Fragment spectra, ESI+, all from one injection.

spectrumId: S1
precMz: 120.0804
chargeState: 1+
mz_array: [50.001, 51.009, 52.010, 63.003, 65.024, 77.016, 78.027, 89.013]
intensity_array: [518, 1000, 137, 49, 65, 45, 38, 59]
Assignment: The ion is C8H10N+. It comes off at 1.5 min.
Assigned peaks: 50.001: C3N+ (C5H10 lost)

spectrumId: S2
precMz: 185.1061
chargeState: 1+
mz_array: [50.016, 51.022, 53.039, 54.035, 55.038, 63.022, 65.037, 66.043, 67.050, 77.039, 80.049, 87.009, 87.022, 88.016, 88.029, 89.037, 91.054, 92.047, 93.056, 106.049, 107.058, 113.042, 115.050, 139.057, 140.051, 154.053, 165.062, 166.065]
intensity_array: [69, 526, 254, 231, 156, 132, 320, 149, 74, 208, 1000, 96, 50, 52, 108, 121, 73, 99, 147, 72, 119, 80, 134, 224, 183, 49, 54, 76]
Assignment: C12H13N2+; most likely C12H12N2 as [M+H]+. No structure assigned. It comes off at 1.9 min.
Assigned peaks: 51.022: C4H3+ (C8H10N2 lost) | 53.039: C4H5+ (C8H8N2 lost) | 63.022: C5H3+ (C7H10N2 lost) | 65.037: C5H5+ (C7H8N2 lost) | 77.039: C6H5+ (C6H8N2 lost) | 80.049: C5H6N+ (C7H7N lost) | 89.037: C7H5+ (C5H8N2 lost) | 91.054: C7H7+ (C5H6N2 lost)

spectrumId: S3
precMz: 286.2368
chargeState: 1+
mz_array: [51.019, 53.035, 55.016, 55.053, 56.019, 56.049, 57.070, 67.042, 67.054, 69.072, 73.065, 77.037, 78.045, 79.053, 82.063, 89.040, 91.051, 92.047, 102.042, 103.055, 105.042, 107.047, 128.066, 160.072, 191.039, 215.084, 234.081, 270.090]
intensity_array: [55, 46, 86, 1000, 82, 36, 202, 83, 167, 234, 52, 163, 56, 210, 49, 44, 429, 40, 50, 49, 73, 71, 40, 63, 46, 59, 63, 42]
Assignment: The ion is C16H32NO3+. It comes off at 1.6 min.
Assigned peaks: 55.016: C3H3O+ | 55.053: C4H7+ | 57.070: C4H9+ | 67.054: C5H7+ | 73.065: C4H9O+ | 77.037: C6H5+ | 79.053: C6H7+ | 89.040: C7H5+ (C9H27NO3 lost) | 103.055: C8H7+ (C8H25NO3 lost)

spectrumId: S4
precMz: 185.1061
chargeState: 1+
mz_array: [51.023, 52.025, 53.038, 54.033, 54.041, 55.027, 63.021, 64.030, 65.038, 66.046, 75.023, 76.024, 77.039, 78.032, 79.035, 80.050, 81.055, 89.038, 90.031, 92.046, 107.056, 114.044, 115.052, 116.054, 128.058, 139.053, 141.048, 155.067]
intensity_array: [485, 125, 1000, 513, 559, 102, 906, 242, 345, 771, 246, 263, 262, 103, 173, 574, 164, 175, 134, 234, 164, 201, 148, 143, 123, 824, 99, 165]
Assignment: C12H13N2+; most likely C12H12N2 as [M+H]+. No structure assigned. It comes off at 1.9 min.
Assigned peaks: 51.023: C4H3+ (C8H10N2 lost) | 53.038: C4H5+ (C8H8N2 lost) | 54.033: C3H4N+ (C9H9N lost) | 63.021: C5H3+ (C7H10N2 lost) | 65.038: C5H5+ (C7H8N2 lost) | 77.039: C6H5+ (C6H8N2 lost) | 78.032: C5H4N+ (C7H9N lost) | 80.050: C5H6N+ (C7H7N lost) | 89.038: C7H5+ (C5H8N2 lost) | 139.053: C11H7+ (CH6N2 lost)

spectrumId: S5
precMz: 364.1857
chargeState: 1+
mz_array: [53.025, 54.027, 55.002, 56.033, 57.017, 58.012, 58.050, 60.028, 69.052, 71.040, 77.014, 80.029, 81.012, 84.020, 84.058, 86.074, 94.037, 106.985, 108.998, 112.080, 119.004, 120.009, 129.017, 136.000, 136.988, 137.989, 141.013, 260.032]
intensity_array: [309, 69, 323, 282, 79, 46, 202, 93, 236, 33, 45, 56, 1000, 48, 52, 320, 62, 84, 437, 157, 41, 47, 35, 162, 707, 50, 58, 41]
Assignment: Unassigned. It comes off at 1.6 min.

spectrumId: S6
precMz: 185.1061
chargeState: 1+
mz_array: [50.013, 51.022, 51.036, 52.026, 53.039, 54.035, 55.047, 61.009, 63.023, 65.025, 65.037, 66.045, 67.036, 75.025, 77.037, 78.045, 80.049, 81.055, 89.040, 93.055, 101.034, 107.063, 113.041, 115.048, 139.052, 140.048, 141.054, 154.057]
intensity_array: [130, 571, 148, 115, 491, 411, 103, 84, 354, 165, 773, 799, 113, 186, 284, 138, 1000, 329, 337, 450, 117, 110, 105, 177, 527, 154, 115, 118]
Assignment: C12H13N2+; most likely C12H12N2 as [M+H]+. No structure assigned. It comes off at 1.9 min.
Assigned peaks: 51.022: C4H3+ (C8H10N2 lost) | 53.039: C4H5+ (C8H8N2 lost) | 54.035: C3H4N+ (C9H9N lost) | 63.023: C5H3+ (C7H10N2 lost) | 65.037: C5H5+ (C7H8N2 lost) | 77.037: C6H5+ (C6H8N2 lost) | 80.049: C5H6N+ (C7H7N lost) | 140.048: C10H6N+ (C2H7N lost)

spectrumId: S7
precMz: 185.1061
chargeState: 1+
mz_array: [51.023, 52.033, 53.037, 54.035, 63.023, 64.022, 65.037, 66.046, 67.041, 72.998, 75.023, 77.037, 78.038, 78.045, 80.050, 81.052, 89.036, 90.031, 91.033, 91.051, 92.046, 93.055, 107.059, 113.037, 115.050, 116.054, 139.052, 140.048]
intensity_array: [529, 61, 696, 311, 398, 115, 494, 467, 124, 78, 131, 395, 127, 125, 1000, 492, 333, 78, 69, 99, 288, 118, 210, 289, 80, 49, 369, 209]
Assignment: C12H13N2+; most likely C12H12N2 as [M+H]+. No structure assigned. It comes off at 1.8 min.
Assigned peaks: 51.023: C4H3+ (C8H10N2 lost) | 53.037: C4H5+ (C8H8N2 lost) | 54.035: C3H4N+ (C9H9N lost) | 63.023: C5H3+ (C7H10N2 lost) | 65.037: C5H5+ (C7H8N2 lost) | 77.037: C6H5+ (C6H8N2 lost) | 80.050: C5H6N+ (C7H7N lost) | 107.059: C6H7N2+ (C6H6 lost) | 113.037: C9H5+ (C3H8N2 lost) | 139.052: C11H7+ (CH6N2 lost) | 140.048: C10H6N+ (C2H7N lost)

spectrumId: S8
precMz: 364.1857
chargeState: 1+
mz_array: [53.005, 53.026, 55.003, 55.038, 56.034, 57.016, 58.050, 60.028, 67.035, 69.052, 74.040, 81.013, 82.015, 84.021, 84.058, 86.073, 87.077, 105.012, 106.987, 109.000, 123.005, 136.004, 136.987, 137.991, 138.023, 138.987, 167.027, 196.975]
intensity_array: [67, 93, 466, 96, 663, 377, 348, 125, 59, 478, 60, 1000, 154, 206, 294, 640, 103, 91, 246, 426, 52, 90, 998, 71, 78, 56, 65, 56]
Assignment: No annotation. It comes off at 1.6 min.

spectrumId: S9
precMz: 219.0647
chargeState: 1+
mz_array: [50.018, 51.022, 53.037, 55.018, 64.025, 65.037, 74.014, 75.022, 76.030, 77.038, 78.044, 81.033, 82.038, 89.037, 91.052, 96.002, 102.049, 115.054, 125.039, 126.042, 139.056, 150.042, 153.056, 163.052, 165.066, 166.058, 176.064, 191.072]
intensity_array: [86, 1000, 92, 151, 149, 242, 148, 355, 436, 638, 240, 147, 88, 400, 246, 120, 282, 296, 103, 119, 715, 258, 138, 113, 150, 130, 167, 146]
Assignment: The ion is C12H11O4+. It comes off at 1.5 min.
Assigned peaks: 51.022: C4H3+ (C8H8O4 lost) | 53.037: C4H5+ (C8H6O4 lost) | 55.018: C3H3O+ (C9H8O3 lost) | 65.037: C5H5+ (C7H6O4 lost) | 77.038: C6H5+ (C6H6O4 lost) | 81.033: C5H5O+ (C7H6O3 lost) | 89.037: C7H5+ (C5H6O4 lost) | 115.054: C9H7+ (C3H4O4 lost)

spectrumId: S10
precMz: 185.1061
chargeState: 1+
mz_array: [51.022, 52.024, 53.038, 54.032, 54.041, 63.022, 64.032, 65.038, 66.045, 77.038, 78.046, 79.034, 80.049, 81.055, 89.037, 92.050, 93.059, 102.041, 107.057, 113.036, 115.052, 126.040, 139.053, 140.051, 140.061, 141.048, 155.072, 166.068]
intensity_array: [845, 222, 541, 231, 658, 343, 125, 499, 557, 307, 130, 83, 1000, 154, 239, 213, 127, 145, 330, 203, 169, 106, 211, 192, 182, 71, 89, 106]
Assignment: C12H13N2+; most likely C12H12N2 as [M+H]+. No structure assigned. It comes off at 1.9 min.
Assigned peaks: 51.022: C4H3+ (C8H10N2 lost) | 53.038: C4H5+ (C8H8N2 lost) | 54.032: C3H4N+ (C9H9N lost) | 63.022: C5H3+ (C7H10N2 lost) | 65.038: C5H5+ (C7H8N2 lost) | 77.038: C6H5+ (C6H8N2 lost) | 80.049: C5H6N+ (C7H7N lost) | 89.037: C7H5+ (C5H8N2 lost) | 92.050: C6H6N+ (C6H7N lost) | 139.053: C11H7+ (CH6N2 lost)

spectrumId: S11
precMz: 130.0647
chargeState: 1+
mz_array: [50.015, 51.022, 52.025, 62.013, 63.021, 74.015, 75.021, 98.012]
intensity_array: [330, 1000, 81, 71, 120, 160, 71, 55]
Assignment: Neutral formula C9H7N ([M+H]+); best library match Quinoline, SMILES c1ccc2ncccc2c1. Class: Organoheterocyclic compounds / Quinolines and derivatives. It comes off at 1.5 min.
Assigned peaks: 51.022: C4H3+ (C5H5N lost)

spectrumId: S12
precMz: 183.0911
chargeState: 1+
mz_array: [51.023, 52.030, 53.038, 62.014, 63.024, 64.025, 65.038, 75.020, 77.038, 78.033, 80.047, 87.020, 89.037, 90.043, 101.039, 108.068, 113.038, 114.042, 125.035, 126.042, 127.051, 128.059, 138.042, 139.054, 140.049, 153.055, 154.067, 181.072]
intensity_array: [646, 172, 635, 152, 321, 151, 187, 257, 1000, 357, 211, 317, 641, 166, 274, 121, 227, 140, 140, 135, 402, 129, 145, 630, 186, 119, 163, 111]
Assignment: C12H11N2+; most likely C12H10N2 as [M+H]+. No structure assigned. It comes off at 1.8 min.
Chance of each structure for C12H10N2 [M+H]+: 5,10-dihydrophenazine, c1ccc2c(c1)Nc1ccccc1N2: 0.07 | 9H-carbazol-3-amine, Nc1ccc2[nH]c3ccccc3c2c1: 0.05 | other: 0.88
Assigned peaks: 51.023: C4H3+ (C8H8N2 lost) | 53.038: C4H5+ (C8H6N2 lost) | 65.038: C5H5+ (C7H6N2 lost) | 77.038: C6H5+ (C6H6N2 lost) | 78.033: C5H4N+ (C7H7N lost) | 89.037: C7H5+ (C5H6N2 lost) | 101.039: C8H5+ (C4H6N2 lost) | 113.038: C9H5+ (C3H6N2 lost) | 139.054: C11H7+ (CH4N2 lost) | 140.049: C10H6N+ (C2H5N lost)

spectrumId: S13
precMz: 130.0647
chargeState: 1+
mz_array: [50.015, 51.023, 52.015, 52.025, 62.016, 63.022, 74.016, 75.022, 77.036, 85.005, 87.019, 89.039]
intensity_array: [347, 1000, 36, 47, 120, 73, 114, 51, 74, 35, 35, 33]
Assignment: Putatively Quinoline (C9H7N, [M+H]+): c1ccc2ncccc2c1. Compound class: Organoheterocyclic compounds / Quinolines and derivatives. It comes off at 1.5 min.
Assigned peaks: 51.023: C4H3+ (C5H5N lost) | 63.022: C5H3+ (C4H5N lost)

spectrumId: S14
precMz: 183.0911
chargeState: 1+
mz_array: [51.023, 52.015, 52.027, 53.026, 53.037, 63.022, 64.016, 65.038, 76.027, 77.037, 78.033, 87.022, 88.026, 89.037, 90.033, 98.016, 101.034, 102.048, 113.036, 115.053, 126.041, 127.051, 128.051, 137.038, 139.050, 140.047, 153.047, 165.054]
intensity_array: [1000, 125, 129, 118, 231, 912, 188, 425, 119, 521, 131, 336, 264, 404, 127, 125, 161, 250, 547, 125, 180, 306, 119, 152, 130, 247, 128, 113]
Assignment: C12H11N2+; most likely C12H10N2 as [M+H]+. No structure assigned. It comes off at 1.8 min.
Chance of each structure for C12H10N2 [M+H]+: 5,10-dihydrophenazine, c1ccc2c(c1)Nc1ccccc1N2: 0.20 | 9H-carbazol-3-amine, Nc1ccc2[nH]c3ccccc3c2c1: 0.05 | other: 0.75
Assigned peaks: 51.023: C4H3+ (C8H8N2 lost) | 53.037: C4H5+ (C8H6N2 lost) | 63.022: C5H3+ (C7H8N2 lost) | 65.038: C5H5+ (C7H6N2 lost) | 77.037: C6H5+ (C6H6N2 lost) | 78.033: C5H4N+ (C7H7N lost) | 89.037: C7H5+ (C5H6N2 lost) | 90.033: C6H4N+ (C6H7N lost) | 115.053: C9H7+ (C3H4N2 lost)

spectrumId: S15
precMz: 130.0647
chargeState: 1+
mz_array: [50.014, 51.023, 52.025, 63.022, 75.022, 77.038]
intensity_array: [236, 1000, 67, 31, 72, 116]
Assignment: [M+H]+ of Quinoline (C9H7N); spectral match. c1ccc2ncccc2c1. (Quinolines and derivatives). It comes off at 1.5 min.
Assigned peaks: 51.023: C4H3+ (C5H5N lost) | 63.022: C5H3+ (C4H5N lost) | 77.038: C6H5+ phenyl

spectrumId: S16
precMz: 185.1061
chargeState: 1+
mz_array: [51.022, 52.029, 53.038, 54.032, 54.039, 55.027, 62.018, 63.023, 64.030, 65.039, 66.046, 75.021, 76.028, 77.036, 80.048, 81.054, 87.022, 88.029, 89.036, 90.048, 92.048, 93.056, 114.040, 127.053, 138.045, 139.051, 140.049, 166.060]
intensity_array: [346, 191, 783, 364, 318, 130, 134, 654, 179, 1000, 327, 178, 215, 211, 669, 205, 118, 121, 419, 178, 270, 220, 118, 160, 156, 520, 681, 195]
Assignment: C12H13N2+; most likely C12H12N2 as [M+H]+. No structure assigned. It comes off at 1.9 min.
Assigned peaks: 51.022: C4H3+ (C8H10N2 lost) | 53.038: C4H5+ (C8H8N2 lost) | 63.023: C5H3+ (C7H10N2 lost) | 65.039: C5H5+ (C7H8N2 lost) | 80.048: C5H6N+ (C7H7N lost) | 92.048: C6H6N+ (C6H7N lost) | 127.053: C10H7+ (C2H6N2 lost) | 140.049: C10H6N+ (C2H7N lost)

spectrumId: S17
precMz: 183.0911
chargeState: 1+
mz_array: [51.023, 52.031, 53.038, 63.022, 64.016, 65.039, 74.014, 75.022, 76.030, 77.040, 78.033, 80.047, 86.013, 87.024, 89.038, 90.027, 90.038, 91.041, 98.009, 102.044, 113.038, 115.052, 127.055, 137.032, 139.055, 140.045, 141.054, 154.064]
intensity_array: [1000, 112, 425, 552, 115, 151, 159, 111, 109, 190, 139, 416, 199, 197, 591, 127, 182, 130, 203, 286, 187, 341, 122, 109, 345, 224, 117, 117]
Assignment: C12H11N2+; most likely C12H10N2 as [M+H]+. No structure assigned. It comes off at 1.8 min.
Chance of each structure for C12H10N2 [M+H]+: 5,10-dihydrophenazine, c1ccc2c(c1)Nc1ccccc1N2: 0.07 | 9H-carbazol-3-amine, Nc1ccc2[nH]c3ccccc3c2c1: 0.05 | other: 0.88
Assigned peaks: 51.023: C4H3+ (C8H8N2 lost) | 53.038: C4H5+ (C8H6N2 lost) | 63.022: C5H3+ (C7H8N2 lost) | 65.039: C5H5+ (C7H6N2 lost) | 77.040: C6H5+ (C6H6N2 lost) | 78.033: C5H4N+ (C7H7N lost) | 89.038: C7H5+ (C5H6N2 lost) | 113.038: C9H5+ (C3H6N2 lost) | 127.055: C10H7+ (C2H4N2 lost) | 139.055: C11H7+ (CH4N2 lost) | 154.064: C11H8N+ (CH3N lost)

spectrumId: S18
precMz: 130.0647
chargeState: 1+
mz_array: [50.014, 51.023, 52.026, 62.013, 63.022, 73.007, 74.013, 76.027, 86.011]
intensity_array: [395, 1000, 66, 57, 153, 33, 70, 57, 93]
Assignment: Level 2: Quinoline | C9H7N | [M+H]+ | c1ccc2ncccc2c1. (Quinolines and derivatives). It comes off at 1.4 min.
Assigned peaks: 51.023: C4H3+ (C5H5N lost) | 63.022: C5H3+ (C4H5N lost)

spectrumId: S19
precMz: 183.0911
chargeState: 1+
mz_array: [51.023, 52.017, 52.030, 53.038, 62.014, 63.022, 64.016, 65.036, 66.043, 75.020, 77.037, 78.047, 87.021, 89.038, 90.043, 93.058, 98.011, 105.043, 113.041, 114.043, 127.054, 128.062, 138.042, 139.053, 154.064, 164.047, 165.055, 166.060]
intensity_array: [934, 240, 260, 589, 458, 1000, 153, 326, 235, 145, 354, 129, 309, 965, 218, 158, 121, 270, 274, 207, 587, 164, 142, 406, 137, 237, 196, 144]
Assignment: C12H11N2+; most likely C12H10N2 as [M+H]+. No structure assigned. It comes off at 1.8 min.
Chance of each structure for C12H10N2 [M+H]+: 5,10-dihydrophenazine, c1ccc2c(c1)Nc1ccccc1N2: 0.21 | 9H-carbazol-3-amine, Nc1ccc2[nH]c3ccccc3c2c1: 0.07 | other: 0.72
Assigned peaks: 51.023: C4H3+ (C8H8N2 lost) | 52.017: C3H2N+ (C9H9N lost) | 53.038: C4H5+ (C8H6N2 lost) | 63.022: C5H3+ (C7H8N2 lost) | 64.016: C4H2N+ (C8H9N lost) | 77.037: C6H5+ (C6H6N2 lost) | 89.038: C7H5+ (C5H6N2 lost) | 127.054: C10H7+ (C2H4N2 lost) | 139.053: C11H7+ (CH4N2 lost) | 154.064: C11H8N+ (CH3N lost)

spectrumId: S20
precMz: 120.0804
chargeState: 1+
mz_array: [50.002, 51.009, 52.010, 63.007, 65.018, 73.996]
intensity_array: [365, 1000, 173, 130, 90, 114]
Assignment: The ion is C8H10N+. It comes off at 1.5 min.
Assigned peaks: 50.002: C3N+ (C5H10 lost)

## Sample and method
Sample origin: Antarctic bacteria
Acquired on: Agilent QTOF
Study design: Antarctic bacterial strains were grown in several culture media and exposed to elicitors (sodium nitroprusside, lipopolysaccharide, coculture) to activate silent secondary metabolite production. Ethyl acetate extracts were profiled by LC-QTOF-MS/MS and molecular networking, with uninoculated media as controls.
Medium: IMA
Treatment: lipopolysaccharide (LPS)
Dataset: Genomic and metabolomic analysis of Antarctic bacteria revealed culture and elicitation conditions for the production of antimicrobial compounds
